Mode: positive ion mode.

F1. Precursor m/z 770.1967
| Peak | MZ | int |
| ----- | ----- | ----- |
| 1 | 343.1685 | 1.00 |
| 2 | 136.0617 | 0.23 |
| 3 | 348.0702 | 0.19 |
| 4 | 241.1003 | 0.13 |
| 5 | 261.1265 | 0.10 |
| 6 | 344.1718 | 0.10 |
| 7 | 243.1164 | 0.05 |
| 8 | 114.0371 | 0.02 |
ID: Unassigned. Observed at 166 s.

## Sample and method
Source: Streptomyces sp.
Mass spectrometer: Q Exactive
Preparation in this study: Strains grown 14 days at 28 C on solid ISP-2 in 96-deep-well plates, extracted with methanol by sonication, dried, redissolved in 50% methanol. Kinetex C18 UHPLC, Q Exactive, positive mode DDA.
Time: 14 days
Material: culture extract
Method: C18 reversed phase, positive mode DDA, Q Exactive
Medium: ISP-2 agar
Extract: methanol
Project: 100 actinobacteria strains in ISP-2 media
